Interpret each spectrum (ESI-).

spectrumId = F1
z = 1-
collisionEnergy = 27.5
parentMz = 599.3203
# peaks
78.959(65) O3P-
96.970(12) H2O4P-
152.996(52) C3H6O5P-
223.001(2)
241.012(30) C6H10O8P-
283.264(66) C18H35O2-
284.268(5)
315.049(8) C9H16O10P-
419.255(5)
599.320(100) C27H52O12P- (precursor)
END
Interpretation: Fragments are those of a lysophosphatidylinositol. Mass fits LPI 18:0, C27H53O12P, as [M-H]-.

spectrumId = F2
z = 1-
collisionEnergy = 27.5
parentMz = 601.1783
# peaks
57.035(5) C3H5O-
59.014(5) C2H3O2-
61.988(6)
71.014(3)
96.960(15)
119.050(100) C8H7O-
120.054(4)
135.045(4)
149.009(4)
152.011(3)
163.040(55) C9H7O3-
164.044(2)
457.135(46) C20H25O12-
458.138(5)
499.146(29)
500.147(3)
539.178(6) C25H31O13-
601.171(21)
END
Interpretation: Likely formula C26H34O16 ([M-H]-, ion C26H33O16-).
Structure candidates for C26H34O16 [M-H]-, most likely first: 0.12 CC(O)(CC(=O)O)CC(=O)OCC1OC(Oc2ccc(C=CC(=O)O)cc2)C(OC2OCC(O)(CO)C2O)C(O)C1O (in silico); 0.88 none of these

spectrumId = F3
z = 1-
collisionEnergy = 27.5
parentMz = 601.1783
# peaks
57.035(5) C3H5O-
59.014(5) C2H3O2-
61.988(6)
71.014(3)
96.960(15)
119.050(100) C8H7O-
120.054(4)
135.045(4)
149.009(4)
152.011(3)
163.040(55) C9H7O3-
164.044(2)
457.135(46) C20H25O12-
458.138(5)
499.146(29)
500.147(3)
539.178(6) C25H31O13-
601.171(21)
END
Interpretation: Likely formula C26H34O16 ([M-H]-, ion C26H33O16-).
Structure candidates for C26H34O16 [M-H]-, most likely first: 0.12 CC(O)(CC(=O)O)CC(=O)OCC1OC(Oc2ccc(C=CC(=O)O)cc2)C(OC2OCC(O)(CO)C2O)C(O)C1O (in silico); 0.88 none of these

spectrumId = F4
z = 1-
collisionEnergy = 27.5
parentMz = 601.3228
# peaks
59.014(59) C2H3O2-
71.014(50) C3H3O2-
72.993(4)
83.014(5) C4H3O2-
85.030(9) C4H5O2-
87.009(16) C3H3O3-
89.024(49) C3H5O3-
101.024(25) C4H5O3-
113.025(25) C5H5O3-
119.035(22) C4H7O4-
143.035(8) C6H7O4-
161.046(9) C6H9O5-
179.056(21) C6H11O6-
277.217(100) C18H29O2-
278.221(9)
291.233(7)
323.098(12) C12H19O10-
341.109(39)
END
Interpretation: Likely formula C30H50O12 ([M-H]-, ion C30H49O12-).
Structure candidates for C30H50O12 [M-H]-, most likely first: 0.11 CCC=CCC=CCC=CCCCCCCCC(=O)OCC1OC(OC2(CO)OC(CO)C(O)C2O)C(O)C(O)C1O; 0.04 CCC=CCC=CCC=CCCCCCCCC(=O)OCC1OC(CO)(OC2OC(CO)C(O)C(O)C2O)C(O)C1O; 0.85 none of these

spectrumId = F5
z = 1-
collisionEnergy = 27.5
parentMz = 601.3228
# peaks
59.014(39) C2H3O2-
71.014(46) C3H3O2-
73.030(8) C3H5O2-
83.014(13) C4H3O2-
85.030(11) C4H5O2-
87.009(55) C3H3O3-
89.025(38) C3H5O3-
101.024(26) C4H5O3-
113.025(31) C5H5O3-
119.035(12) C4H7O4-
143.035(9) C6H7O4-
161.046(14) C6H9O5-
179.056(19) C6H11O6-
277.217(100) C18H29O2-
278.221(8)
291.233(23) C19H31O2-
323.098(15)
341.109(53) C12H21O11-
END
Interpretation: Composition C30H49O12-; not identified further.

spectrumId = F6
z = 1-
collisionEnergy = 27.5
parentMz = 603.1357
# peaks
59.014(7) C2H3O2-
72.993(7) C2HO3-
87.009(11) C3H3O3-
112.988(58) C4HO4-
117.035(6) C8H5O-
119.050(100) C8H7O-
121.030(5) C7H5O2-
133.066(8) C9H9O-
145.029(32) C9H5O2-
147.045(11) C9H7O2-
161.061(18) C10H9O2-
163.040(64) C9H7O3-
175.040(11) C10H7O3-
203.035(38) C11H7O4-
205.051(30) C11H9O4-
215.035(9) C12H7O4-
277.035(52) C13H9O7-
325.094(5) C15H17O8-
END
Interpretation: Likely formula C28H28O15 ([M-H]-, ion C28H27O15-).

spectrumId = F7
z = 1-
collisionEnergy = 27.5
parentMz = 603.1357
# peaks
59.014(15) C2H3O2-
87.009(17) C3H3O3-
112.988(38) C4HO4-
117.035(8) C8H5O-
119.050(100) C8H7O-
145.030(40) C9H5O2-
147.045(12) C9H7O2-
161.061(11) C10H9O2-
163.040(82) C9H7O3-
175.040(9) C10H7O3-
203.035(34) C11H7O4-
205.051(24) C11H9O4-
215.035(7) C12H7O4-
277.035(36) C13H9O7-
307.082(8) C15H15O7-
325.092(11)
457.098(11)
471.129(28)
END
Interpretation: Likely formula C28H28O15 ([M-H]-, ion C28H27O15-).

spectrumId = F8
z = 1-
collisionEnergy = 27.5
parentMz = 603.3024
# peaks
59.014(45) C2H3O2-
71.014(18) C3H3O2-
89.024(14) C3H5O3-
101.024(14) C4H5O3-
113.024(6) C5H5O3-
123.045(6) C7H7O2-
125.097(7) C8H13O-
163.113(8) C11H15O-
185.119(11) C10H17O3-
191.144(6) C13H19O-
209.118(20) C12H17O3-
237.113(6) C13H17O4-
245.191(18) C17H25O-
253.093(54) C9H17O8-
289.181(100) C18H25O3-
290.184(8)
307.191(100) C18H27O4-
308.195(6)
END
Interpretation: Composition C29H47O13-; not identified further.

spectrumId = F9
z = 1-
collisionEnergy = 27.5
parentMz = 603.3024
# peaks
59.014(52) C2H3O2-
71.014(11) C3H3O2-
83.014(5) C4H3O2-
87.009(6) C3H3O3-
89.024(10) C3H5O3-
97.066(7) C6H9O-
101.024(10) C4H5O3-
113.024(5) C5H5O3-
125.097(7) C8H13O-
163.112(8)
185.118(7) C10H17O3-
191.144(10)
209.118(22) C12H17O3-
245.191(21) C17H25O-
253.093(43) C9H17O8-
289.181(100) C18H25O3-
307.191(93) C18H27O4-
308.194(7)
END
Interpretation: Composition C29H47O13-; not identified further.

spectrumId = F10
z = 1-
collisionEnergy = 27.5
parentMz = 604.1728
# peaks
59.014(5) C2H3O2-
70.030(4) C3H4NO-
71.014(9) C3H3O2-
85.029(42) C4H5O2-
87.045(5) C4H7O2-
96.046(100) C5H6NO-
97.029(8) C5H5O2-
99.009(4) C4H3O3-
112.041(4) C5H6NO2-
128.035(10) C5H6NO3-
129.019(12) C5H5O4-
142.014(15) C5H4NO4-
158.046(38) C6H8NO4-
200.056(4)
202.036(17) C7H8NO6-
218.067(5)
219.051(6) C8H11O7-
262.057(53) C9H12NO8-
END
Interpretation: Likely formula C21H35NO19 ([M-H]-, ion C21H34NO19-).

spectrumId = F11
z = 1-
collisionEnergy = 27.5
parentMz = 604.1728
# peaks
57.034(5) C3H5O-
59.014(7) C2H3O2-
69.035(5) C4H5O-
69.910(9)
71.014(11) C3H3O2-
85.030(46) C4H5O2-
96.046(100) C5H6NO-
97.030(8) C5H5O2-
128.035(10) C5H6NO3-
129.019(12) C5H5O4-
141.019(5) C6H5O4-
142.015(17) C5H4NO4-
158.046(33) C6H8NO4-
202.036(16) C7H8NO6-
219.050(5)
262.057(57) C9H12NO8-
341.108(6)
604.179(6) C21H34NO19- (precursor)
END
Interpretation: Likely formula C21H35NO19 ([M-H]-, ion C21H34NO19-).

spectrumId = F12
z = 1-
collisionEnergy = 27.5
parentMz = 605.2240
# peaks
59.013(5)
61.987(4)
137.024(6) C7H5O3-
138.032(6)
150.032(37) C8H6O3-•
151.040(8) C8H7O3-
163.040(6) C9H7O3-
164.048(30) C9H8O3-•
165.056(15) C9H9O3-
209.082(15) C11H13O4-
234.090(5)
249.113(16) C14H17O4-
301.072(9) C16H13O6-
316.095(15)
401.161(100) C22H25O7-
402.164(10)
473.275(5)
605.225(13) C30H37O13- (precursor)
END
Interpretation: Likely formula C30H38O13 ([M-H]-, ion C30H37O13-).

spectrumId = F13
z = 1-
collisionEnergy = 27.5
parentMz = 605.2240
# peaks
59.014(8) C2H3O2-
137.024(6) C7H5O3-
138.033(6)
150.032(35) C8H6O3-•
151.040(6) C8H7O3-
163.040(7) C9H7O3-
164.048(29) C9H8O3-•
165.056(13) C9H9O3-
209.082(3)
223.097(3)
234.090(5)
235.097(3)
249.113(16) C14H17O4-
301.071(8)
316.095(14)
401.161(100) C22H25O7-
402.164(9)
605.226(8) C30H37O13- (precursor)
END
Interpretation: Likely formula C30H38O13 ([M-H]-, ion C30H37O13-).

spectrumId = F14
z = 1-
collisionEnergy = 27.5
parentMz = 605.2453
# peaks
59.014(88) C2H3O2-
70.925(7)
71.014(30) C3H3O2-
73.030(16) C3H5O2-
85.029(10) C4H5O2-
89.024(13) C3H5O3-
99.009(22) C4H3O3-
101.024(15) C4H5O3-
113.024(14) C5H5O3-
123.081(9) C8H11O-
149.045(12) C5H9O5-
163.113(8) C11H15O-
189.128(14) C13H17O-
191.056(9) C7H11O6-
207.139(15) C13H19O2-
519.244(30)
561.256(100) C26H41O13-
562.256(12)
END
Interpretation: Likely formula C27H42O15 ([M-H]-, ion C27H41O15-).
Structure candidates for C27H42O15 [M-H]-, most likely first: 0.15 CC(CCC1C(CO)=CC(=O)CC1(C)C)OC1OC(COC(=O)CC(=O)O)C(O)C(O)C1OC1OCC(O)(CO)C1O; 0.85 none of these

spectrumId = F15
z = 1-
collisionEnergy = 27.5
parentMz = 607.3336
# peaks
59.014(100) C2H3O2-
70.940(3)
71.014(19) C3H3O2-
73.030(7) C3H5O2-
83.014(4) C4H3O2-
85.029(9) C4H5O2-
89.024(8) C3H5O3-
99.009(3)
101.025(16) C4H5O3-
113.025(17) C5H5O3-
161.046(10) C6H9O5-
203.035(6)
252.043(4)
267.066(9) C16H11O4-
359.280(7) C20H39O5-
503.323(58) C26H47O9-
504.326(7)
521.333(18) C26H49O10-
END
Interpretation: Composition C29H51O13-; not identified further.

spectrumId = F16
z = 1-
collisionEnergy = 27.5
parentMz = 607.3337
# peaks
57.035(5) C3H5O-
59.014(100) C2H3O2-
71.014(20) C3H3O2-
73.029(5) C3H5O2-
85.029(10) C4H5O2-
89.024(6) C3H5O3-
95.014(4)
101.024(10) C4H5O3-
112.988(3)
113.025(13) C5H5O3-
125.024(4) C6H5O3-
143.108(8) C8H15O2-
161.046(8) C6H9O5-
191.036(3)
359.280(9)
503.323(76) C26H47O9-
504.324(9)
521.332(14)
END
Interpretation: Likely formula C29H52O13 ([M-H]-, ion C29H51O13-).

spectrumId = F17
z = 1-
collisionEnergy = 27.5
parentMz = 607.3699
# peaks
59.014(100) C2H3O2-
61.988(22)
71.014(12) C3H3O2-
73.029(5) C3H5O2-
85.030(7) C4H5O2-
89.025(4) C3H5O3-
101.024(10) C4H5O3-
112.988(6) C4HO4-
113.025(9) C5H5O3-
121.030(4)
161.046(4)
163.040(6) C9H7O3-
178.064(4)
193.087(7) C11H13O3-
359.281(7) C20H39O5-
487.328(48) C26H47O8-
488.333(7)
505.339(11) C26H49O9-
END
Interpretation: Composition C30H55O12-; not identified further.

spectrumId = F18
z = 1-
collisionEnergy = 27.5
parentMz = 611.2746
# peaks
59.014(7) C2H3O2-
61.988(4)
71.014(8) C3H3O2-
78.986(4) CH3O2S-
79.957(8)
80.965(53) HO3S-
87.009(3) C3H3O3-
94.981(12) CH3O3S-
101.025(3) C4H5O3-
122.976(4) C2H3O4S-
125.025(4) C6H5O3-
134.976(4) C3H3O4S-
148.992(5) C4H5O4S-
152.986(6) C3H5O5S-
164.986(9) C4H5O5S-
206.998(3) C6H7O6S-
225.008(18) C6H9O7S-
611.275(100) C27H47O13S- (precursor)
END
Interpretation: Likely formula C27H48O13S ([M-H]-, ion C27H47O13S-).

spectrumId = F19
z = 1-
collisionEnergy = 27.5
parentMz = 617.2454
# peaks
59.014(100) C2H3O2-
71.014(42) C3H3O2-
73.029(49) C3H5O2-
83.014(14) C4H3O2-
89.024(13) C3H5O3-
101.024(53) C4H5O3-
113.024(17) C5H5O3-
119.035(10) C4H7O4-
135.045(26) C8H7O2-
143.035(8) C6H7O4-
149.046(13) C5H9O5-
150.032(9)
161.045(19) C6H9O5-
221.067(10) C8H13O7-
233.155(9) C15H21O2-
255.139(14) C17H19O2-
429.139(7)
573.259(9)
END
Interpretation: Composition C28H41O15-; not identified further.

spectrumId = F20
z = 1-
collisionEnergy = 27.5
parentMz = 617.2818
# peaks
59.014(100) C2H3O2-
71.014(37) C3H3O2-
73.029(17) C3H5O2-
85.030(14) C4H5O2-
87.009(9) C3H3O3-
89.024(29) C3H5O3-
99.009(18) C4H3O3-
101.024(27) C4H5O3-
112.988(16) C4HO4-
113.024(19) C5H5O3-
119.035(9) C4H7O4-
161.046(10) C6H9O5-
171.103(9) C9H15O3-
227.129(9) C12H19O4-
344.163(9)
531.281(34)
573.291(68)
574.294(10)
END
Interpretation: Likely formula C29H46O14 ([M-H]-, ion C29H45O14-).

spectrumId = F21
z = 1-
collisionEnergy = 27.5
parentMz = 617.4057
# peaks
55.019(1)
57.035(5) C3H5O-
59.014(3) C2H3O2-
61.988(6)
71.014(4) C3H3O2-
72.993(2) C2HO3-
75.009(30) C2H3O3-
78.959(1)
83.014(1) C4H3O2-
85.030(23) C4H5O2-
87.009(2) C3H3O3-
95.014(3) C5H3O2-
99.009(2) C4H3O3-
112.017(1)
113.024(11) C5H5O3-
179.072(1) C10H11O3-
439.356(1)
617.406(100) C36H57O8- (precursor)
END
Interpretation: Composition C36H57O8-; not identified further.

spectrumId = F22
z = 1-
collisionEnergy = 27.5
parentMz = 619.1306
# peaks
59.014(7) C2H3O2-
87.009(6) C3H3O3-
112.988(4)
116.929(3)
119.050(4)
135.045(78) C8H7O2-
145.029(9) C9H5O2-
149.009(5) C4H5O6-
161.025(5) C9H5O3-
163.040(3)
179.035(100) C9H7O4-
180.039(4)
219.030(3)
307.082(5)
341.087(14)
443.133(5)
455.084(5) C19H19O13-
487.125(18) C24H23O11-
END
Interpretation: Likely formula C28H28O16 ([M-H]-, ion C28H27O16-). Class: Organooxygen compounds.

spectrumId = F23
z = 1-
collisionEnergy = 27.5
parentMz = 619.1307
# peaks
59.014(21) C2H3O2-
71.014(7) C3H3O2-
87.009(15) C3H3O3-
89.025(11) C3H5O3-
112.988(12) C4HO4-
119.050(29) C8H7O-
135.045(94) C8H7O2-
145.030(9) C9H5O2-
161.025(15) C9H5O3-
163.040(39) C9H7O3-
179.035(100) C9H7O4-
181.050(7) C9H9O4-
219.030(14) C11H7O5-
277.036(7) C13H9O7-
293.030(19)
325.092(13)
457.099(14) C19H21O13-
487.124(19)
END
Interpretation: Likely formula C28H28O16 ([M-H]-, ion C28H27O16-).

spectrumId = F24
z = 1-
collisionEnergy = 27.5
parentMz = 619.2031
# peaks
59.014(16) C2H3O2-
61.988(8)
70.014(9)
112.988(5) C4HO4-
123.046(11) C7H7O2-
135.045(20) C8H7O2-
147.045(5) C9H7O2-
149.061(28) C9H9O2-
150.032(18) C8H6O3-•
165.055(11) C9H9O3-
193.087(5) C11H13O3-
201.092(6) C13H13O2-
219.102(29) C13H15O3-
286.084(7)
301.109(5) C17H17O5-
371.150(100) C21H23O6-
372.153(11)
575.214(25) C29H35O12-
END
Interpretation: Likely formula C30H36O14 ([M-H]-, ion C30H35O14-).

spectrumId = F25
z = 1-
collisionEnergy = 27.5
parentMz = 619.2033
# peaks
59.014(100) C2H3O2-
71.014(30) C3H3O2-
73.030(12) C3H5O2-
85.030(14) C4H5O2-
87.009(17) C3H3O3-
89.024(14) C3H5O3-
93.035(15) C6H5O-
96.960(15)
112.988(15) C4HO4-
121.029(19) C7H5O2-
135.046(35) C8H7O2-
137.025(18) C7H5O3-
149.061(24) C9H9O2-
150.032(21) C8H6O3-•
165.056(16) C9H9O3-
219.102(24)
371.151(96) C21H23O6-
575.217(16)
END
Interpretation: Likely formula C30H36O14 ([M-H]-, ion C30H35O14-).

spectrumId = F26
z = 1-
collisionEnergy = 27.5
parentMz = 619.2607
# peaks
59.014(67) C2H3O2-
71.014(27) C3H3O2-
73.029(16) C3H5O2-
87.009(22) C3H3O3-
89.025(24) C3H5O3-
101.024(18) C4H5O3-
112.988(23) C4HO4-
113.025(19) C5H5O3-
119.050(47) C8H7O-
135.045(100) C8H7O2-
161.025(24) C9H5O3-
163.040(54) C9H7O3-
179.035(58) C9H7O4-
181.051(15) C9H9O4-
219.030(17) C11H7O5-
277.035(18) C13H9O7-
293.030(21) C13H9O8-
457.098(22)
END
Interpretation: Tentative composition C28H43O15-.

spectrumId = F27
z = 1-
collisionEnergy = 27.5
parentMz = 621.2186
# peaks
59.014(5) C2H3O2-
109.029(3)
123.009(2)
137.025(9) C7H5O3-
151.004(18)
152.048(3)
166.027(58) C8H6O4-•
167.032(3)
177.020(3)
181.051(73) C9H9O4-
182.053(3)
190.063(2)
387.108(13)
402.132(6)
417.155(100) C22H25O8-
418.159(9)
489.267(5)
577.321(5)
END
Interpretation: Likely formula C30H38O14 ([M-H]-, ion C30H37O14-). Class: Lignan glycosides.
Structure candidates for C30H38O14 [M-H]-, most likely first: 0.26 COc1cc(C2OCC3C(c4cc(OC)c(OC5OC(COC(C)=O)C(O)C(O)C5O)c(OC)c4)OCC23)cc(OC)c1O; 0.74 none of these

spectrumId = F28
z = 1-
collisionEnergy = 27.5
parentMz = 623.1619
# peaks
59.014(12)
71.014(5)
151.004(5)
227.035(6) C13H7O4-
242.023(4)
243.030(28)
255.030(17)
271.025(46)
272.031(6)
285.040(6)
299.020(47)
300.027(40)
314.043(36) C16H10O7-•
315.051(100)
316.053(7)
389.161(12)
519.318(12)
623.161(99) C28H31O16- (precursor)
END
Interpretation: C28H32O16, seen as [M-H]-. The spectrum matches isorhamnetin-3-O-rutinoside, COc1cc(-c2oc3cc(O)cc(O)c3c(=O)c2OC2OC(COC3OC(C)C(O)C(O)C3O)C(O)C(O)C2O)ccc1O (MSI level 2). Could also be COc1cc(-c2oc3cc(O)cc(O)c3c(=O)c2OCC2OC(OC3OC(C)C(O)C(O)C3O)C(O)C(O)C2O)ccc1O.

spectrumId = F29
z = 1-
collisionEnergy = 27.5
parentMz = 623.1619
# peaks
59.014(14) C2H3O2-
71.014(5) C3H3O2-
135.045(5) C8H7O2-
175.040(5) C10H7O3-
190.063(5)
207.102(5) C12H15O3-
225.113(8) C12H17O4-
243.030(10) C13H7O5-
254.023(5)
271.025(75)
272.029(7)
299.020(51)
300.027(58)
315.051(100) C16H11O7-
316.055(7)
389.161(20) C21H25O7-
519.317(9)
623.161(84) C28H31O16- (precursor)
END
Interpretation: isorhamnetin-3-O-rutinoside, COc1cc(-c2oc3cc(O)cc(O)c3c(=O)c2OC2OC(COC3OC(C)C(O)C(O)C3O)C(O)C(O)C2O)ccc1O or a close isomer (C28H32O16, [M-H]-). Class: Flavonoids.
Structure candidates for C28H32O16 [M-H]-, most likely first: 0.47 isorhamnetin-3-O-rutinoside, COc1cc(-c2oc3cc(O)cc(O)c3c(=O)c2OC2OC(COC3OC(C)C(O)C(O)C3O)C(O)C(O)C2O)ccc1O; 0.08 Isorhamnetin 3-O-neohesperidoside, COc1cc(-c2oc3cc(O)cc(O)c3c(=O)c2OC2OC(CO)C(O)C(O)C2OC2OC(C)C(O)C(O)C2O)ccc1O; 0.05 COc1cc(-c2oc3cc(O)cc(O)c3c(=O)c2OC2OC(CO)C(OC3OC(C)C(O)C(O)C3O)C(O)C2O)ccc1O; 0.40 none of these

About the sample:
Organism listed for the study: Pterocarpus macrocarpus
Acquired on: Q Exactive
Project: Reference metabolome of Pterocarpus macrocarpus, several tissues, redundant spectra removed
